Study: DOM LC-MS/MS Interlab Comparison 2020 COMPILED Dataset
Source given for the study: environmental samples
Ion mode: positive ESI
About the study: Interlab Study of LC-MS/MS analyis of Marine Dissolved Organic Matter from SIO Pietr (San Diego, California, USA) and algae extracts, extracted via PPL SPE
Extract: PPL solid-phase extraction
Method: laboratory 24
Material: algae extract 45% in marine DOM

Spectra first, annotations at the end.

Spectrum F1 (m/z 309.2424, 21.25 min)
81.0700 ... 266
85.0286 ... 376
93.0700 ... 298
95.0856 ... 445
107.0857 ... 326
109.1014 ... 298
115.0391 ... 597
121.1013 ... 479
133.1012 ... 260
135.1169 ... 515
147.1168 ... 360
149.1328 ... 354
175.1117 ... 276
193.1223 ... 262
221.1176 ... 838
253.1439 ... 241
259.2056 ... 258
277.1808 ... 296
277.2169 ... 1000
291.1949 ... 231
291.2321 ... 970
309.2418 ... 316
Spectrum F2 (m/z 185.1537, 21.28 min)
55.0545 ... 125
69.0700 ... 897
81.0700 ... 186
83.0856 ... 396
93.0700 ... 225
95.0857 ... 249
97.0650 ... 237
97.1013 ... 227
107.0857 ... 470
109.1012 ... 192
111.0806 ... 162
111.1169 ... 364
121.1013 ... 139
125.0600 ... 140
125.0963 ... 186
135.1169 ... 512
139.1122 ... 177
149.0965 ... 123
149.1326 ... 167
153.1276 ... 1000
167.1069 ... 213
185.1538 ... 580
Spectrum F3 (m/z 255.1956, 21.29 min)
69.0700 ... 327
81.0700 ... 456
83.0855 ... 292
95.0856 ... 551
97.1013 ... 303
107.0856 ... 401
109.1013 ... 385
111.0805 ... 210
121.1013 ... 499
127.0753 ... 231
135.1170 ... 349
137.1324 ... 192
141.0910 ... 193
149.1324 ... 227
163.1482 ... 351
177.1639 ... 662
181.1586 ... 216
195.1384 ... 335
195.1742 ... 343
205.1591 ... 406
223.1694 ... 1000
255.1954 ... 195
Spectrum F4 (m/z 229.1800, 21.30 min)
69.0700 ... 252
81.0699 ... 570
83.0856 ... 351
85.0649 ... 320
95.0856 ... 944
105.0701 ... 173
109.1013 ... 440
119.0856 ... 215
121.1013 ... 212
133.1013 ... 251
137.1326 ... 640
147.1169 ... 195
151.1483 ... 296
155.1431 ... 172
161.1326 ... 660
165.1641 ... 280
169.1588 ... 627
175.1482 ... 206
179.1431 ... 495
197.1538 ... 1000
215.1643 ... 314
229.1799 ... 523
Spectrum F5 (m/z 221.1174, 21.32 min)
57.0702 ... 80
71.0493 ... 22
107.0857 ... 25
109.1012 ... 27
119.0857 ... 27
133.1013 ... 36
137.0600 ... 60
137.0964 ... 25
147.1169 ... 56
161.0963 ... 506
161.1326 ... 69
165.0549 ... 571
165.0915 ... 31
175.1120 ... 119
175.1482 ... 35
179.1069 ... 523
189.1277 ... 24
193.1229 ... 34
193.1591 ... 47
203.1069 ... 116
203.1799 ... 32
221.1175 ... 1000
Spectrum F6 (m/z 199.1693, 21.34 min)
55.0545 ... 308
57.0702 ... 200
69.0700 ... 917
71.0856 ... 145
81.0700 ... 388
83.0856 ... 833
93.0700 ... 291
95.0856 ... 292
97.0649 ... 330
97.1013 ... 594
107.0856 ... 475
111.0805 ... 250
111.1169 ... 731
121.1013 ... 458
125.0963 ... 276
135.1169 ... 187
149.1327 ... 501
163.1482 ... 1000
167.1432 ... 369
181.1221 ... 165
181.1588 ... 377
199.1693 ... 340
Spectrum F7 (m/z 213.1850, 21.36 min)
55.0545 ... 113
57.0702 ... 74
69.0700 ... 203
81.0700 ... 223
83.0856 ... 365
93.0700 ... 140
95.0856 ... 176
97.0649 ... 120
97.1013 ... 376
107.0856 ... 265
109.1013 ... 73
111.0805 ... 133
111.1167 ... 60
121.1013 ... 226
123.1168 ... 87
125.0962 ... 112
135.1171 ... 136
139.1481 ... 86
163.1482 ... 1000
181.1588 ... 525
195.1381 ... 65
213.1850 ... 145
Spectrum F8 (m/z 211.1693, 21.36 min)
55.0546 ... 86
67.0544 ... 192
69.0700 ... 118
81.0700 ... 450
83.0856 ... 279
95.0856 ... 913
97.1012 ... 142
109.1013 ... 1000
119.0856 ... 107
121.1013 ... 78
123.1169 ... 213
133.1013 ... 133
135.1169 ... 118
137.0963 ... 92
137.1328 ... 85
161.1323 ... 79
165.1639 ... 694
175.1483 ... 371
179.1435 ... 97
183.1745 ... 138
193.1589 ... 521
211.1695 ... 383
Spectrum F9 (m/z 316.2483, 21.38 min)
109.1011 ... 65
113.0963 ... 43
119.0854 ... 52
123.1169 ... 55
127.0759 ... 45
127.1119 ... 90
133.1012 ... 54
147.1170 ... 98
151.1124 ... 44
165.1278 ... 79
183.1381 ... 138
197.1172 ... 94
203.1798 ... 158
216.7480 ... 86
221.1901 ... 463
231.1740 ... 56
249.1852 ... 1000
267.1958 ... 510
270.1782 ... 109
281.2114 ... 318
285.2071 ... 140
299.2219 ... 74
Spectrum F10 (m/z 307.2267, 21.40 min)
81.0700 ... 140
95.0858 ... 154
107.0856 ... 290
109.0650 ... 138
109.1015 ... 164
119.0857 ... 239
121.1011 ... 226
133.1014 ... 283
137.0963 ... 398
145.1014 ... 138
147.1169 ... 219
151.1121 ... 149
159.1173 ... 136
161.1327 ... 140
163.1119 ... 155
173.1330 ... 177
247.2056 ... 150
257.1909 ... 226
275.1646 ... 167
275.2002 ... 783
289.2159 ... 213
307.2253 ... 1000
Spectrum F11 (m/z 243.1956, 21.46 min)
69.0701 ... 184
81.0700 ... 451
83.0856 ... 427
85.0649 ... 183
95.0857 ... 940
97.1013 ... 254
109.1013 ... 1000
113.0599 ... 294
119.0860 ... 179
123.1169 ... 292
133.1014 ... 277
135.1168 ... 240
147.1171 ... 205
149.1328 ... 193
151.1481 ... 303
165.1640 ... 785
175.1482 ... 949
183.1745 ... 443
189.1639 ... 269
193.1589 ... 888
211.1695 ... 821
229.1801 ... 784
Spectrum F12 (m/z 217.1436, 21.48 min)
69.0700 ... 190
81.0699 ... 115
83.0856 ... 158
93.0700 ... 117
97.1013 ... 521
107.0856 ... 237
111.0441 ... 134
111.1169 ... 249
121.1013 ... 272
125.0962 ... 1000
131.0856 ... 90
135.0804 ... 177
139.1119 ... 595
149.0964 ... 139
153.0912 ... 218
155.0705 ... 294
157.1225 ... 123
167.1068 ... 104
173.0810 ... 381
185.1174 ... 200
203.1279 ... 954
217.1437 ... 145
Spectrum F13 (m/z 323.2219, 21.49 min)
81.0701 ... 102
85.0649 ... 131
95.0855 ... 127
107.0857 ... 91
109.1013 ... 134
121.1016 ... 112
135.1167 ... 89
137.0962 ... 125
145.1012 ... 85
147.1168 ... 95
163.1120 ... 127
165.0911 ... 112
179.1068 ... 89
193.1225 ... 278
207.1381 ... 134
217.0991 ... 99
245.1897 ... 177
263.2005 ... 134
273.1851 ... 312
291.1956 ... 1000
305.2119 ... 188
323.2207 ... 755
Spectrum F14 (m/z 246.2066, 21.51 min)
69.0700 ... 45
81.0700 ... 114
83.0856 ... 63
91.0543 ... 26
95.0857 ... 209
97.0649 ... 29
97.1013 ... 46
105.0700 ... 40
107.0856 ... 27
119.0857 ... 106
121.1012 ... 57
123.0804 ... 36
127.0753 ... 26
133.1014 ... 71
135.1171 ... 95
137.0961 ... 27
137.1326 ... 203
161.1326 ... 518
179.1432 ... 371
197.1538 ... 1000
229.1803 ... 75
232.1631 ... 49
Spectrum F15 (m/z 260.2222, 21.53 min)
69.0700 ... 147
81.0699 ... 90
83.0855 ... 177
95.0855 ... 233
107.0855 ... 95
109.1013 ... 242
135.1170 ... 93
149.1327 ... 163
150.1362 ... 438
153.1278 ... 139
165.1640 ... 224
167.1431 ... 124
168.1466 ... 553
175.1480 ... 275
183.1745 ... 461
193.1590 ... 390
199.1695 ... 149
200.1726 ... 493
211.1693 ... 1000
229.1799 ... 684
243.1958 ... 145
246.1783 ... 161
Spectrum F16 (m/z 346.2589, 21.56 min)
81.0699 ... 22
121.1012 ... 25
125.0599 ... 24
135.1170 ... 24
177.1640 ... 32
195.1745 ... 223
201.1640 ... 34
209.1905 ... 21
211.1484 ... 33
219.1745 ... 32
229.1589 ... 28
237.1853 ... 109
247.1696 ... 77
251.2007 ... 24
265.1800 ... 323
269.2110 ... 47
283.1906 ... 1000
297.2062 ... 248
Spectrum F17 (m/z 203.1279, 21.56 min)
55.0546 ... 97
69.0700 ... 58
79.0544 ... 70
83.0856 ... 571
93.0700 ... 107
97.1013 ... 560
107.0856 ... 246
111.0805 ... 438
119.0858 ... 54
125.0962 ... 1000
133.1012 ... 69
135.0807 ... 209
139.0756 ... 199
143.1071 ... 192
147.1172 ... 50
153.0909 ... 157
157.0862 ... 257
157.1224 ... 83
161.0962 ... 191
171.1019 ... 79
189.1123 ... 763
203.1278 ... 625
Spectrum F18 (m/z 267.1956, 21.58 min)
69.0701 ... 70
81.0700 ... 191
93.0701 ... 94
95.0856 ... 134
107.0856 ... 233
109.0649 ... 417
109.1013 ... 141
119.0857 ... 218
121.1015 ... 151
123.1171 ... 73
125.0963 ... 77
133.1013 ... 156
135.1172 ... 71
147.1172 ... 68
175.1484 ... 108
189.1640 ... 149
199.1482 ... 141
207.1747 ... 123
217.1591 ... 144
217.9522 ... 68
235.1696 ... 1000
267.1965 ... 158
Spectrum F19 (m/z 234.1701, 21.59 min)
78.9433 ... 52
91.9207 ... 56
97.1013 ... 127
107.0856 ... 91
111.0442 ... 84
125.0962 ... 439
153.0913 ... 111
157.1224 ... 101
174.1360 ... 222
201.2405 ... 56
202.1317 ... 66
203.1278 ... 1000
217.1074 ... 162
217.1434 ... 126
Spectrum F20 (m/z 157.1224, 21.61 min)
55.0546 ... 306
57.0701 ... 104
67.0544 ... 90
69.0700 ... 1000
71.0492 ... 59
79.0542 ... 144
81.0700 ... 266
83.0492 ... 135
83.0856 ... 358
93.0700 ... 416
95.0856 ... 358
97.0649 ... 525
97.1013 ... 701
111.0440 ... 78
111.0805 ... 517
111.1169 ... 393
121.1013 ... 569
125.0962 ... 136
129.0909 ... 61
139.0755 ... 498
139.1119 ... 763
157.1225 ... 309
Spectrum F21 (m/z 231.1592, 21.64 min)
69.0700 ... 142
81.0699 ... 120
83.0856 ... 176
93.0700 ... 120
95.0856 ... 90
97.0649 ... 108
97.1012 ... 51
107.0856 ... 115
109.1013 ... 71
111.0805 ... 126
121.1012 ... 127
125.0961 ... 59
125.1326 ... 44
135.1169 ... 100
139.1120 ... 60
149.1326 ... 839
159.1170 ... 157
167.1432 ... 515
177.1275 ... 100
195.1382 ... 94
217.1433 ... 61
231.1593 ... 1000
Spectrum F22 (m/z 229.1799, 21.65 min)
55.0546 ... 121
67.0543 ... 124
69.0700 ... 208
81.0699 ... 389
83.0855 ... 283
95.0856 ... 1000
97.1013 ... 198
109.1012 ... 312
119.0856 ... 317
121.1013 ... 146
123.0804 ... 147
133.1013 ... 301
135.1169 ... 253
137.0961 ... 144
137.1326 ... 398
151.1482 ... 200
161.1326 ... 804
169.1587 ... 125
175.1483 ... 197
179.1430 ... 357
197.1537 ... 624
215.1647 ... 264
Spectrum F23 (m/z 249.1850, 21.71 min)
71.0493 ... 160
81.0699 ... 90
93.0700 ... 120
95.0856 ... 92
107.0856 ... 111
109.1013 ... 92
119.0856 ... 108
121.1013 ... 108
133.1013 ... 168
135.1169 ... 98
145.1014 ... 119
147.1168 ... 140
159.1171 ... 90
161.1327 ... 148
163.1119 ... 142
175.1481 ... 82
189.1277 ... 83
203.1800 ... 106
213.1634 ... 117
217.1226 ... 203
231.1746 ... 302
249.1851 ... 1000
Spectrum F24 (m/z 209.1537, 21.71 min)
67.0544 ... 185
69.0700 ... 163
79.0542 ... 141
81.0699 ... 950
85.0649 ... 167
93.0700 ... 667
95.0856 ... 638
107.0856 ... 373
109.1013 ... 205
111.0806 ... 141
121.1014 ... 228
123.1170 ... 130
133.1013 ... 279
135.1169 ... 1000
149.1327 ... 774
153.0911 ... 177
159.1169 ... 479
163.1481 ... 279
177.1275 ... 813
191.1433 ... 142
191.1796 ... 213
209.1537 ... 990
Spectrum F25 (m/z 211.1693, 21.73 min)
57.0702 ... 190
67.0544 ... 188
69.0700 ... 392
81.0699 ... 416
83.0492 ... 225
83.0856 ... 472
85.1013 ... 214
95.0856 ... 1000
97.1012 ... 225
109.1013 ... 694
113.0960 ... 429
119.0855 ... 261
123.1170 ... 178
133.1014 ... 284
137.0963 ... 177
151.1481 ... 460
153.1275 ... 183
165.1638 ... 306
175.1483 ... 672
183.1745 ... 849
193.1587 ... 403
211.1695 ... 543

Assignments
F1 (309.2424): Composition C19H33O3+; not identified further. Another ion of the same compound would help confirm this. Estimated probability 0.93.
Fragment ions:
  81.0700 C6H9+
  85.0286 C4H5O2+
  93.0700 C7H9+
  95.0856 C7H11+
  107.0857 C8H11+
  109.1014 C8H13+
  115.0391 C5H7O3+ loss of C14H26
  121.1013 C9H13+ loss of C10H20O3
  133.1012 C10H13+ loss of C9H20O3
  135.1169 C10H15+ loss of C9H18O3
  147.1168 C11H15+ loss of C8H18O3
  149.1328 C11H17+ loss of C8H16O3
  193.1223 C12H17O2+ loss of C7H16O
  259.2056 C18H27O+ loss of CH6O2
  277.2169 C18H29O2+ loss of CH4O
  291.2321 C19H31O2+ loss of H2O
  309.2418 precursor
F2 (185.1537): Composition C11H21O2+; not identified further.
Fragment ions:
  55.0545 C4H7+ loss of C7H14O2
  69.0700 C5H9+ loss of C6H12O2
  81.0700 C6H9+ loss of C5H12O2
  83.0856 C6H11+ loss of C5H10O2
  93.0700 C7H9+ loss of C4H12O2
  95.0857 C7H11+ loss of C4H10O2
  97.0650 C6H9O+ loss of C5H12O
  97.1013 C7H13+ loss of C4H8O2
  107.0857 C8H11+ loss of C3H10O2
  109.1012 C8H13+ loss of C3H8O2
  111.0806 C7H11O+ loss of C4H10O
  111.1169 C8H15+ loss of C3H6O2
  121.1013 C9H13+ loss of C2H8O2
  125.0963 C8H13O+ loss of C3H8O
  135.1169 C10H15+ loss of CH6O2
  139.1122 C9H15O+ loss of C2H6O
  149.1326 C11H17+ loss of 2 H2O
  153.1276 C10H17O+ loss of CH4O
  185.1538 precursor
F3 (255.1956): Composition C15H27O3+; not identified further. Estimated probability 1.00.
Fragment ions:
  69.0700 C5H9+ loss of C10H18O3
  81.0700 C6H9+ loss of C9H18O3
  83.0855 C6H11+ loss of C9H16O3
  95.0856 C7H11+ loss of C8H16O3
  97.1013 C7H13+ loss of C8H14O3
  107.0856 C8H11+ loss of C7H16O3
  109.1013 C8H13+ loss of C7H14O3
  111.0805 C7H11O+ loss of C8H16O2
  121.1013 C9H13+ loss of C6H14O3
  127.0753 C7H11O2+ loss of C8H16O
  135.1170 C10H15+ loss of C5H12O3
  137.1324 C10H17+ loss of C5H10O3
  141.0910 C8H13O2+ loss of C7H14O
  149.1324 C11H17+ loss of C4H10O3
  163.1482 C12H19+ loss of C3H8O3
  177.1639 C13H21+ loss of C2H6O3
  181.1586 C12H21O+ loss of C3H6O2
  195.1384 C12H19O2+ loss of C3H8O
  195.1742 C13H23O+ loss of C2H4O2
  205.1591 C14H21O+ loss of CH6O2
  223.1694 C14H23O2+ loss of CH4O
  255.1954 precursor
F4 (229.1800): C13H25O3+; most likely C13H24O3 as [M+H]+. No structure assigned. Estimated probability 0.98.
Fragment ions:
  69.0700 C5H9+ loss of C8H16O3
  81.0699 C6H9+ loss of C7H16O3
  83.0856 C6H11+ loss of C7H14O3
  85.0649 C5H9O+ loss of C8H16O2
  95.0856 C7H11+ loss of C6H14O3
  105.0701 C8H9+ loss of C5H16O3
  109.1013 C8H13+ loss of C5H12O3
  119.0856 C9H11+ loss of C4H14O3
  121.1013 C9H13+ loss of C4H12O3
  133.1013 C10H13+ loss of C3H12O3
  137.1326 C10H17+ loss of C3H8O3
  147.1169 C11H15+ loss of C2H10O3
  151.1483 C11H19+ loss of C2H6O3
  155.1431 C10H19O+ loss of C3H6O2
  161.1326 C12H17+ loss of CH8O3
  165.1641 C12H21+ loss of CH2O2 + H2O
  169.1588 C11H21O+ loss of C2H4O2
  175.1482 C13H19+ loss of 3 H2O
  179.1431 C12H19O+ loss of CH6O2
  197.1538 C12H21O2+ loss of CH4O
  215.1643 C12H23O3+ loss of CH2
  229.1799 precursor
F5 (221.1174): Composition C13H17O3+; not identified further. Estimated probability 1.00.
Fragment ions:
  57.0702 C4H9+ loss of C9H8O3
  107.0857 C8H11+ loss of C5H6O3
  109.1012 C8H13+ loss of C5H4O3
  119.0857 C9H11+ loss of C4H6O3
  133.1013 C10H13+ loss of C3H4O3
  137.0600 C8H9O2+ loss of C5H8O
  137.0964 C9H13O+ loss of C4H4O2
  147.1169 C11H15+ loss of C2H2O3
  161.0963 C11H13O+ loss of C2H4O2
  165.0549 C9H9O3+ loss of C4H8
  165.0915 C10H13O2+ loss of C3H4O
  175.1120 C12H15O+ loss of CH2O2
  179.1069 C11H15O2+ loss of C2H2O
  193.1229 C12H17O2+ loss of CO
  203.1069 C13H15O2+ loss of H2O
  221.1175 precursor
F6 (199.1693): Composition C12H23O2+; not identified further.
Fragment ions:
  55.0545 C4H7+ loss of C8H16O2
  57.0702 C4H9+ loss of C8H14O2
  69.0700 C5H9+ loss of C7H14O2
  71.0856 C5H11+ loss of C7H12O2
  81.0700 C6H9+ loss of C6H14O2
  83.0856 C6H11+ loss of C6H12O2
  93.0700 C7H9+ loss of C5H14O2
  95.0856 C7H11+ loss of C5H12O2
  97.0649 C6H9O+ loss of C6H14O
  97.1013 C7H13+ loss of C5H10O2
  107.0856 C8H11+ loss of C4H12O2
  111.0805 C7H11O+ loss of C5H12O
  111.1169 C8H15+ loss of C4H8O2
  121.1013 C9H13+ loss of C3H10O2
  125.0963 C8H13O+ loss of C4H10O
  135.1169 C10H15+ loss of C2H8O2
  149.1327 C11H17+ loss of CH6O2
  163.1482 C12H19+ loss of 2 H2O
  167.1432 C11H19O+ loss of CH4O
  181.1588 C12H21O+ loss of H2O
  199.1693 precursor
F7 (213.1850): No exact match. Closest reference: 12-Hydroxy lauric acid, O=C(O)CCCCCCCCCCCO ([M+H-H2O]+ 199.1693), shifted by +14.0157 (+CH2). Ion formula C13H25O2+. Likely change: one more CH2 (methylated form or homolog). The link is tentative.
Fragment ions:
  55.0545 C4H7+ loss of C9H18O2
  57.0702 C4H9+ loss of C9H16O2
  69.0700 C5H9+ loss of C8H16O2
  81.0700 C6H9+ loss of C7H16O2
  83.0856 C6H11+ loss of C7H14O2
  93.0700 C7H9+ loss of C6H16O2
  95.0856 C7H11+ loss of C6H14O2
  97.0649 C6H9O+ loss of C7H16O
  97.1013 C7H13+ loss of C6H12O2
  107.0856 C8H11+ loss of C5H14O2
  109.1013 C8H13+ loss of C5H12O2
  111.0805 C7H11O+ loss of C6H14O
  111.1167 C8H15+ loss of C5H10O2
  123.1168 C9H15+ loss of C4H10O2
  125.0962 C8H13O+ loss of C5H12O
  135.1171 C10H15+ loss of C3H10O2
  139.1481 C10H19+ loss of C3H6O2
  163.1482 C12H19+ loss of CH6O2
  181.1588 C12H21O+ loss of CH4O
  213.1850 precursor
F8 (211.1693): Composition C13H23O2+; not identified further. Estimated probability 1.00.
Fragment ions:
  55.0546 C4H7+ loss of C9H16O2
  67.0544 C5H7+ loss of C8H16O2
  69.0700 C5H9+ loss of C8H14O2
  81.0700 C6H9+ loss of C7H14O2
  83.0856 C6H11+ loss of C7H12O2
  95.0856 C7H11+ loss of C6H12O2
  97.1012 C7H13+ loss of C6H10O2
  109.1013 C8H13+ loss of C5H10O2
  121.1013 C9H13+ loss of C4H10O2
  123.1169 C9H15+ loss of C4H8O2
  133.1013 C10H13+ loss of C3H10O2
  135.1169 C10H15+ loss of C3H8O2
  137.0963 C9H13O+ loss of C4H10O
  137.1328 C10H17+ loss of C3H6O2
  161.1323 C12H17+ loss of CH6O2
  165.1639 C12H21+ loss of CH2O2
  175.1483 C13H19+ loss of 2 H2O
  179.1435 C12H19O+ loss of CH4O
  183.1745 C12H23O+ loss of CO
  193.1589 C13H21O+ loss of H2O
  211.1695 precursor
F9 (316.2483): Composition C17H34NO4+; not identified further.
Fragment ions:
  109.1011 C8H13+
  113.0963 C7H13O+
  119.0854 C9H11+ loss of C8H23NO4
  123.1169 C9H15+ loss of C8H19NO4
  127.0759 C7H11O2+ loss of C10H23NO2
  127.1119 C8H15O+ loss of C9H19NO3
  133.1012 C10H13+ loss of C7H21NO4
  147.1170 C11H15+ loss of C6H19NO4
  151.1124 C10H15O+ loss of C7H19NO3
  165.1278 C11H17O+ loss of C6H17NO3
  183.1381 C11H19O2+ loss of C6H15NO2
  203.1798 C15H23+ loss of C2H11NO4
  221.1901 C15H25O+ loss of C2H9NO3
  231.1740 C16H23O+ loss of CH11NO3
  249.1852 C16H25O2+ loss of CH9NO2
  267.1958 C16H27O3+ loss of CH7NO
  281.2114 C17H29O3+ loss of H2O + NH3
  285.2071 C16H29O4+ loss of CH5N
  299.2219 C17H31O4+ loss of NH3
F10 (307.2267): Composition C19H31O3+; not identified further.
Fragment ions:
  81.0700 C6H9+
  95.0858 C7H11+
  107.0856 C8H11+
  109.0650 C7H9O+ loss of C12H22O2
  109.1015 C8H13+ loss of C11H18O3
  119.0857 C9H11+ loss of C10H20O3
  121.1011 C9H13+ loss of C10H18O3
  133.1014 C10H13+ loss of C9H18O3
  137.0963 C9H13O+ loss of C10H18O2
  145.1014 C11H13+ loss of C8H18O3
  147.1169 C11H15+ loss of C8H16O3
  151.1121 C10H15O+ loss of C9H16O2
  159.1173 C12H15+ loss of C7H16O3
  161.1327 C12H17+ loss of C7H14O3
  163.1119 C11H15O+ loss of C8H16O2
  173.1330 C13H17+ loss of C6H14O3
  247.2056 C17H27O+ loss of C2H4O2
  257.1909 C18H25O+ loss of CH6O2
  275.2002 C18H27O2+ loss of CH4O
  289.2159 C19H29O2+ loss of H2O
  307.2253 precursor
F11 (243.1956): C14H27O3+; most likely C14H26O3 as [M+H]+. No structure assigned.
Fragment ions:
  69.0701 C5H9+ loss of C9H18O3
  81.0700 C6H9+ loss of C8H18O3
  83.0856 C6H11+ loss of C8H16O3
  85.0649 C5H9O+ loss of C9H18O2
  95.0857 C7H11+ loss of C7H16O3
  97.1013 C7H13+ loss of C7H14O3
  109.1013 C8H13+ loss of C6H14O3
  113.0599 C6H9O2+ loss of C8H18O
  119.0860 C9H11+ loss of C5H16O3
  123.1169 C9H15+ loss of C5H12O3
  133.1014 C10H13+ loss of C4H14O3
  147.1171 C11H15+ loss of C3H12O3
  149.1328 C11H17+ loss of C3H10O3
  151.1481 C11H19+ loss of C3H8O3
  165.1640 C12H21+ loss of C2H6O3
  175.1482 C13H19+ loss of CH8O3
  183.1745 C12H23O+ loss of C2H4O2
  189.1639 C14H21+ loss of 3 H2O
  193.1589 C13H21O+ loss of CH6O2
  211.1695 C13H23O2+ loss of CH4O
  229.1801 C13H25O3+ loss of CH2
Ranked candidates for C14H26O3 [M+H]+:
  methyl 11-oxotridecanoate, CCC(=O)CCCCCCCCCC(=O)OC 0.14
  other 0.86
F12 (217.1436): C11H21O4+; most likely C11H20O4 as [M+H]+. No structure assigned. Estimated probability 0.96.
Fragment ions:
  69.0700 C5H9+ loss of C6H12O4
  81.0699 C6H9+ loss of C5H12O4
  83.0856 C6H11+ loss of C5H10O4
  93.0700 C7H9+ loss of C4H12O4
  97.1013 C7H13+ loss of C4H8O4
  107.0856 C8H11+ loss of C3H10O4
  111.0441 C6H7O2+ loss of C5H14O2
  111.1169 C8H15+ loss of C3H6O4
  121.1013 C9H13+ loss of C2H8O4
  125.0962 C8H13O+ loss of C3H8O3
  131.0856 C10H11+ loss of CH10O4
  135.0804 C9H11O+ loss of C2H10O3
  139.1119 C9H15O+ loss of C2H6O3
  149.0964 C10H13O+ loss of CH8O3
  153.0912 C9H13O2+ loss of C2H8O2
  155.0705 C8H11O3+ loss of C3H10O
  157.1225 C9H17O2+ loss of C2H4O2
  167.1068 C10H15O2+ loss of CH6O2
  173.0810 C8H13O4+ loss of C3H8
  185.1174 C10H17O3+ loss of CH4O
  203.1279 C10H19O4+ loss of CH2
  217.1437 precursor
F13 (323.2219): Composition C19H31O4+; not identified further.
Fragment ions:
  81.0701 C6H9+
  85.0649 C5H9O+
  95.0855 C7H11+
  107.0857 C8H11+
  109.1013 C8H13+
  121.1016 C9H13+
  135.1167 C10H15+ loss of C9H16O4
  137.0962 C9H13O+ loss of C10H18O3
  145.1012 C11H13+ loss of C8H18O4
  147.1168 C11H15+ loss of C8H16O4
  163.1120 C11H15O+ loss of C8H16O3
  165.0911 C10H13O2+ loss of C9H18O2
  179.1068 C11H15O2+ loss of C8H16O2
  193.1225 C12H17O2+ loss of C7H14O2
  207.1381 C13H19O2+ loss of C6H12O2
  245.1897 C17H25O+ loss of C2H6O3
  263.2005 C17H27O2+ loss of C2H4O2
  273.1851 C18H25O2+ loss of CH6O2
  291.1956 C18H27O3+ loss of CH4O
  305.2119 C19H29O3+ loss of H2O
  323.2207 precursor
F14 (246.2066): Composition C13H28NO3+; not identified further.
Fragment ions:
  69.0700 C5H9+ loss of C8H19NO3
  81.0700 C6H9+ loss of C7H19NO3
  83.0856 C6H11+ loss of C7H17NO3
  95.0857 C7H11+ loss of C6H17NO3
  97.1013 C7H13+ loss of C6H15NO3
  105.0700 C8H9+ loss of C5H19NO3
  119.0857 C9H11+ loss of C4H17NO3
  121.1012 C9H13+ loss of C4H15NO3
  133.1014 C10H13+ loss of C3H15NO3
  135.1171 C10H15+ loss of C3H13NO3
  137.1326 C10H17+ loss of C3H11NO3
  161.1326 C12H17+ loss of CH11NO3
  179.1432 C12H19O+ loss of CH9NO2
  197.1538 C12H21O2+ loss of CH7NO
  229.1803 C13H25O3+ loss of NH3
F15 (260.2222): C14H30NO3+; most likely C14H26O3 as [M+NH4]+. No structure assigned. Estimated probability 0.98.
Fragment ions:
  69.0700 C5H9+ loss of C9H21NO3
  81.0699 C6H9+ loss of C8H21NO3
  83.0855 C6H11+ loss of C8H19NO3
  95.0855 C7H11+ loss of C7H19NO3
  107.0855 C8H11+ loss of C6H19NO3
  109.1013 C8H13+ loss of C6H17NO3
  135.1170 C10H15+ loss of C4H15NO3
  149.1327 C11H17+ loss of C3H13NO3
  165.1640 C12H21+ loss of C2H9NO3
  167.1431 C11H19O+ loss of C3H11NO2
  175.1480 C13H19+ loss of CH11NO3
  183.1745 C12H23O+ loss of C2H7NO2
  193.1590 C13H21O+ loss of CH9NO2
  199.1695 C12H23O2+ loss of C2H7NO
  211.1693 C13H23O2+ loss of CH7NO
  229.1799 C13H25O3+ loss of CH5N
  243.1958 C14H27O3+ loss of NH3
F16 (346.2589): Composition C18H36NO5+; not identified further.
Fragment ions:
  195.1745 C13H23O+ loss of C5H13NO4
  237.1853 C15H25O2+ loss of C3H11NO3
  247.1696 C16H23O2+ loss of C2H13NO3
  265.1800 C16H25O3+ loss of C2H11NO2
  269.2110 C16H29O3+ loss of C2H7NO2
  283.1906 C16H27O4+ loss of C2H9NO
  297.2062 C17H29O4+ loss of CH7NO
F17 (203.1279): Composition C10H19O4+; not identified further. Estimated probability 1.00.
Fragment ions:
  55.0546 C4H7+ loss of C6H12O4
  69.0700 C5H9+ loss of C5H10O4
  79.0544 C6H7+ loss of C4H12O4
  83.0856 C6H11+ loss of C4H8O4
  93.0700 C7H9+ loss of C3H10O4
  97.1013 C7H13+ loss of C3H6O4
  107.0856 C8H11+ loss of C2H8O4
  111.0805 C7H11O+ loss of C3H8O3
  119.0858 C9H11+ loss of CH8O4
  125.0962 C8H13O+ loss of C2H6O3
  135.0807 C9H11O+ loss of CH8O3
  139.0756 C8H11O2+ loss of C2H8O2
  143.1071 C8H15O2+ loss of C2H4O2
  153.0909 C9H13O2+ loss of CH6O2
  157.0862 C8H13O3+ loss of C2H6O
  157.1224 C9H17O2+ loss of CH2O2
  171.1019 C9H15O3+ loss of CH4O
  189.1123 C9H17O4+ loss of CH2
  203.1278 precursor
F18 (267.1956): Composition C16H27O3+; not identified further. Estimated probability 0.99.
Fragment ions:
  69.0701 C5H9+ loss of C11H18O3
  81.0700 C6H9+ loss of C10H18O3
  93.0701 C7H9+ loss of C9H18O3
  95.0856 C7H11+ loss of C9H16O3
  107.0856 C8H11+ loss of C8H16O3
  109.0649 C7H9O+ loss of C9H18O2
  109.1013 C8H13+ loss of C8H14O3
  119.0857 C9H11+ loss of C7H16O3
  121.1015 C9H13+ loss of C7H14O3
  123.1171 C9H15+ loss of C7H12O3
  125.0963 C8H13O+ loss of C8H14O2
  133.1013 C10H13+ loss of C6H14O3
  135.1172 C10H15+ loss of C6H12O3
  147.1172 C11H15+ loss of C5H12O3
  175.1484 C13H19+ loss of C3H8O3
  189.1640 C14H21+ loss of C2H6O3
  199.1482 C15H19+ loss of CH8O3
  207.1747 C14H23O+ loss of C2H4O2
  217.1591 C15H21O+ loss of CH6O2
  235.1696 C15H23O2+ loss of CH4O
  267.1965 precursor
F19 (234.1701): C11H24NO4+; most likely C11H20O4 as [M+NH4]+. No structure assigned.
Fragment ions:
  97.1013 C7H13+ loss of C4H11NO4
  107.0856 C8H11+ loss of C3H13NO4
  111.0442 C6H7O2+ loss of C5H17NO2
  125.0962 C8H13O+ loss of C3H11NO3
  153.0913 C9H13O2+ loss of C2H11NO2
  157.1224 C9H17O2+ loss of C2H7NO2
  203.1278 C10H19O4+ loss of CH5N
  217.1434 C11H21O4+ loss of NH3
Ranked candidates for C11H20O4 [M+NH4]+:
  Dimethyl azelate, COC(=O)CCCCCCCC(=O)OC 0.06
  dimethyl 2-hexylpropanedioate, CCCCCCC(C(=O)OC)C(=O)OC 0.05
  dimethyl 2-(4-methylpentyl)propanedioate, COC(=O)C(CCCC(C)C)C(=O)OC 0.04
  10-Methoxy-10-oxodecanoic acid, COC(=O)CCCCCCCCC(=O)O 0.03
  other 0.82
F20 (157.1224): C9H17O2+; most likely C9H16O2 as [M+H]+. No structure assigned.
Fragment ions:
  55.0546 C4H7+ loss of C5H10O2
  57.0701 C4H9+ loss of C5H8O2
  67.0544 C5H7+ loss of C4H10O2
  69.0700 C5H9+ loss of C4H8O2
  71.0492 C4H7O+ loss of C5H10O
  79.0542 C6H7+ loss of C3H10O2
  81.0700 C6H9+ loss of C3H8O2
  83.0492 C5H7O+ loss of C4H10O
  83.0856 C6H11+ loss of C3H6O2
  93.0700 C7H9+ loss of C2H8O2
  95.0856 C7H11+ loss of C2H6O2
  97.0649 C6H9O+ loss of C3H8O
  97.1013 C7H13+ loss of C2H4O2
  111.0805 C7H11O+ loss of C2H6O
  111.1169 C8H15+ loss of CH2O2
  121.1013 C9H13+ loss of 2 H2O
  125.0962 C8H13O+ loss of CH4O
  129.0909 C7H13O2+ loss of C2H4
  139.1119 C9H15O+ loss of H2O
  157.1225 precursor
Ranked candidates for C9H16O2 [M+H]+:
  Delta-nonalactone, CCCCC1CCCC(=O)O1 0.10
  Allyl hexanoate, C=CCOC(=O)CCCCC 0.08
  Hept-trans-2-en-1-yl acetate, CCCCC=CCOC(C)=O 0.06
  8-ethyloxocan-2-one, CCC1CCCCCC(=O)O1 0.06
  -Nonanolactone, CCCCCC1CCC(=O)O1 0.05
  other 0.65
F21 (231.1592): C12H23O4+; most likely C12H22O4 as [M+H]+. No structure assigned. Likely class: Fatty Acyls. Estimated probability 0.97.
Fragment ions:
  69.0700 C5H9+ loss of C7H14O4
  81.0699 C6H9+ loss of C6H14O4
  83.0856 C6H11+ loss of C6H12O4
  93.0700 C7H9+ loss of C5H14O4
  95.0856 C7H11+ loss of C5H12O4
  97.0649 C6H9O+ loss of C6H14O3
  97.1012 C7H13+ loss of C5H10O4
  107.0856 C8H11+ loss of C4H12O4
  109.1013 C8H13+ loss of C4H10O4
  111.0805 C7H11O+ loss of C5H12O3
  121.1012 C9H13+ loss of C3H10O4
  125.0961 C8H13O+ loss of C4H10O3
  125.1326 C9H17+ loss of C3H6O4
  135.1169 C10H15+ loss of C2H8O4
  139.1120 C9H15O+ loss of C3H8O3
  149.1326 C11H17+ loss of CH6O4
  159.1170 C12H15+ loss of H8O4
  167.1432 C11H19O+ loss of CH2O2 + H2O
  177.1275 C12H17O+ loss of 3 H2O
  195.1382 C12H19O2+ loss of 2 H2O
  217.1433 C11H21O4+ loss of CH2
  231.1593 precursor
Ranked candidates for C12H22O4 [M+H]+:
  Dodecanedioic acid, O=C(O)CCCCCCCCCCC(=O)O 0.20
  other 0.80
F22 (229.1799): C13H25O3+; most likely C13H24O3 as [M+H]+. No structure assigned.
Fragment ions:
  55.0546 C4H7+ loss of C9H18O3
  67.0543 C5H7+ loss of C8H18O3
  69.0700 C5H9+ loss of C8H16O3
  81.0699 C6H9+ loss of C7H16O3
  83.0855 C6H11+ loss of C7H14O3
  95.0856 C7H11+ loss of C6H14O3
  97.1013 C7H13+ loss of C6H12O3
  109.1012 C8H13+ loss of C5H12O3
  119.0856 C9H11+ loss of C4H14O3
  121.1013 C9H13+ loss of C4H12O3
  123.0804 C8H11O+ loss of C5H14O2
  133.1013 C10H13+ loss of C3H12O3
  135.1169 C10H15+ loss of C3H10O3
  137.1326 C10H17+ loss of C3H8O3
  151.1482 C11H19+ loss of C2H6O3
  161.1326 C12H17+ loss of CH8O3
  169.1587 C11H21O+ loss of C2H4O2
  175.1483 C13H19+ loss of 3 H2O
  179.1430 C12H19O+ loss of CH6O2
  197.1537 C12H21O2+ loss of CH4O
  215.1647 C12H23O3+ loss of CH2
F23 (249.1850): Composition C16H25O2+; not identified further.
Fragment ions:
  71.0493 C4H7O+ loss of C12H18O
  81.0699 C6H9+ loss of C10H16O2
  93.0700 C7H9+ loss of C9H16O2
  95.0856 C7H11+ loss of C9H14O2
  107.0856 C8H11+ loss of C8H14O2
  109.1013 C8H13+ loss of C8H12O2
  119.0856 C9H11+ loss of C7H14O2
  121.1013 C9H13+ loss of C7H12O2
  133.1013 C10H13+ loss of C6H12O2
  135.1169 C10H15+ loss of C6H10O2
  145.1014 C11H13+ loss of C5H12O2
  147.1168 C11H15+ loss of C5H10O2
  159.1171 C12H15+ loss of C4H10O2
  161.1327 C12H17+ loss of C4H8O2
  163.1119 C11H15O+ loss of C5H10O
  175.1481 C13H19+ loss of C3H6O2
  189.1277 C13H17O+ loss of C3H8O
  203.1800 C15H23+ loss of CH2O2
  213.1634 C16H21+ loss of 2 H2O
  231.1746 C16H23O+ loss of H2O
  249.1851 precursor
F24 (209.1537): Composition C13H21O2+; not identified further. Possibly formed in the source.
Fragment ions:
  67.0544 C5H7+ loss of C8H14O2
  69.0700 C5H9+ loss of C8H12O2
  79.0542 C6H7+ loss of C7H14O2
  81.0699 C6H9+ loss of C7H12O2
  85.0649 C5H9O+ loss of C8H12O
  93.0700 C7H9+ loss of C6H12O2
  95.0856 C7H11+ loss of C6H10O2
  107.0856 C8H11+ loss of C5H10O2
  109.1013 C8H13+ loss of C5H8O2
  111.0806 C7H11O+ loss of C6H10O
  121.1014 C9H13+ loss of C4H8O2
  123.1170 C9H15+ loss of C4H6O2
  133.1013 C10H13+ loss of C3H8O2
  135.1169 C10H15+ loss of C3H6O2
  149.1327 C11H17+ loss of C2H4O2
  153.0911 C9H13O2+ loss of C4H8
  159.1169 C12H15+ loss of CH6O2
  163.1481 C12H19+ loss of CH2O2
  177.1275 C12H17O+ loss of CH4O
  191.1433 C13H19O+ loss of H2O
  209.1537 precursor
F25 (211.1693): C13H23O2+; most likely C13H22O2 as [M+H]+. No structure assigned.
Fragment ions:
  57.0702 C4H9+ loss of C9H14O2
  67.0544 C5H7+ loss of C8H16O2
  69.0700 C5H9+ loss of C8H14O2
  81.0699 C6H9+ loss of C7H14O2
  83.0492 C5H7O+ loss of C8H16O
  83.0856 C6H11+ loss of C7H12O2
  85.1013 C6H13+ loss of C7H10O2
  95.0856 C7H11+ loss of C6H12O2
  97.1012 C7H13+ loss of C6H10O2
  109.1013 C8H13+ loss of C5H10O2
  113.0960 C7H13O+ loss of C6H10O
  123.1170 C9H15+ loss of C4H8O2
  133.1014 C10H13+ loss of C3H10O2
  137.0963 C9H13O+ loss of C4H10O
  151.1481 C11H19+ loss of C2H4O2
  153.1275 C10H17O+ loss of C3H6O
  165.1638 C12H21+ loss of CH2O2
  175.1483 C13H19+ loss of 2 H2O
  183.1745 C12H23O+ loss of CO
  193.1587 C13H21O+ loss of H2O
  211.1695 precursor
